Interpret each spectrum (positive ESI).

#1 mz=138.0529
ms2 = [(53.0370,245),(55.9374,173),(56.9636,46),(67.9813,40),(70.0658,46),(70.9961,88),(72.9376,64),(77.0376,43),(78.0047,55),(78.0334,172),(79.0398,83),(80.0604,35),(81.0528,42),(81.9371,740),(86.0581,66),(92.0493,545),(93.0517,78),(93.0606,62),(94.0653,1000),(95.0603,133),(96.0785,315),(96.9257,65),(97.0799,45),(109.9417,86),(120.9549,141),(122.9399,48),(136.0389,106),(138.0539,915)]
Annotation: Composition C7H8NO2+; not identified further. tR 0.2 min.

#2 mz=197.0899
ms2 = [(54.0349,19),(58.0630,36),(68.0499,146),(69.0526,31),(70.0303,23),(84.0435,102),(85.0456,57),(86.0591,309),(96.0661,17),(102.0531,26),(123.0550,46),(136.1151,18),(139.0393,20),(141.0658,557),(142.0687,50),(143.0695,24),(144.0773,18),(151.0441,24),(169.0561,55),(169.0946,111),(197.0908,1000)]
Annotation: Composition C9H13N2O3+; not identified further. tR 0.4 min.
Candidates, with the chance of each: CC=C1NC(=O)C2CC(O)CN2C1=O as [M+H]+ (in silico), p=0.11 | O=C1NC(CCO)C(=O)N2CC(O)CC12 as [M+H-H2O]+, p=0.05 | not listed, p=0.84

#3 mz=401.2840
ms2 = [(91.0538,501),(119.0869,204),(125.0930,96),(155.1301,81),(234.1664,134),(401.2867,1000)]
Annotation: Ion C20H42NaO6+, likely [M+Na]+ of C20H42O6; structure open. This ion alone may not settle the call. tR 2.4 min.

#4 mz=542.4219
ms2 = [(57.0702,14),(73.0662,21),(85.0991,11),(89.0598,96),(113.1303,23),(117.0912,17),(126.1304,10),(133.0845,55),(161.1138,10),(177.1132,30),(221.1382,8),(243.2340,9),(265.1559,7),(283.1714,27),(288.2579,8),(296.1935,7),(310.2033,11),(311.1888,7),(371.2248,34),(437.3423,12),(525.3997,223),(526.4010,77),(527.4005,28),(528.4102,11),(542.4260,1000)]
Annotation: Ion C27H60NO9+, likely [M+NH4]+ of C27H56O9; structure open. tR 2.5 min.
Candidates for C27H56O9 [M+NH4]+, with the chance of each: CCCCCCCCCCCOCCOCCOCCOCCOCCOCCOCCOCCO, p=0.47 | not listed, p=0.53

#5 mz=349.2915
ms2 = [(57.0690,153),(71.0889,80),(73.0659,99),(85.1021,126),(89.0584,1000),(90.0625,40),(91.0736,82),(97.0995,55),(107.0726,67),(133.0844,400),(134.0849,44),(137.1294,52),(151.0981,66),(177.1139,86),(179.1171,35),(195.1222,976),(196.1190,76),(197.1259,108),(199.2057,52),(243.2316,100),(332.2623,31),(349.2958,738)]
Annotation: Ion C19H41O5+, likely [M+H]+ of C19H40O5; structure open. tR 2.5 min.
Candidates for C19H40O5 [M+H]+, with the chance of each: 2-[2-[2-(2-undecoxyethoxy)ethoxy]ethoxy]ethanol, CCCCCCCCCCCOCCOCCOCCOCCO, p=0.30 | 2-[2-[2-[2-(3-methyldecoxy)ethoxy]ethoxy]ethoxy]ethanol, CCCCCCCC(C)CCOCCOCCOCCOCCO, p=0.06 | 2-[2-[2-[2-(2-methyldecoxy)ethoxy]ethoxy]ethoxy]ethanol, CCCCCCCCC(C)COCCOCCOCCOCCO, p=0.05 | 2-[2-[2-[2-(9-methyldecoxy)ethoxy]ethoxy]ethoxy]ethanol, CC(C)CCCCCCCCOCCOCCOCCOCCO, p=0.04 | 2-[2-[2-[2-(4-methyldecoxy)ethoxy]ethoxy]ethoxy]ethanol, CCCCCCC(C)CCCOCCOCCOCCOCCO, p=0.03 | not listed, p=0.52

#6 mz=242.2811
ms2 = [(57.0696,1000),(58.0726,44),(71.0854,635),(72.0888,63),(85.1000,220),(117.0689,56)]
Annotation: Composition C16H36N+; not identified further. tR 2.6 min.

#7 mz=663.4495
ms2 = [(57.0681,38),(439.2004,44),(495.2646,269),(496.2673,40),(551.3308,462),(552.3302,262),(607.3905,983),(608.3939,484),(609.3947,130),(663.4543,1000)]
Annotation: C42H63O4P, seen as [M+H]+. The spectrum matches Tris(2,4-di-tert-butylphenyl)phosphate, CC(C)(C)c1ccc(OP(=O)(Oc2ccc(C(C)(C)C)cc2C(C)(C)C)Oc2ccc(C(C)(C)C)cc2C(C)(C)C)c(C(C)(C)C)c1 (MSI level 2). tR 3.8 min.

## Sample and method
Organism: Antarctic bacteria
MS platform: Agilent QTOF
Study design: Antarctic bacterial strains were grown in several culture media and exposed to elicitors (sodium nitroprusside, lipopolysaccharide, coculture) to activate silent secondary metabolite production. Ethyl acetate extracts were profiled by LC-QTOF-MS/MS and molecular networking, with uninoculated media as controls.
Medium: YEME
Treatment: untreated control
Data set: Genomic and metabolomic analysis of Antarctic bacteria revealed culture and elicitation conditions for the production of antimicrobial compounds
Keywords: Metabolome, Antarctic, Bacteria
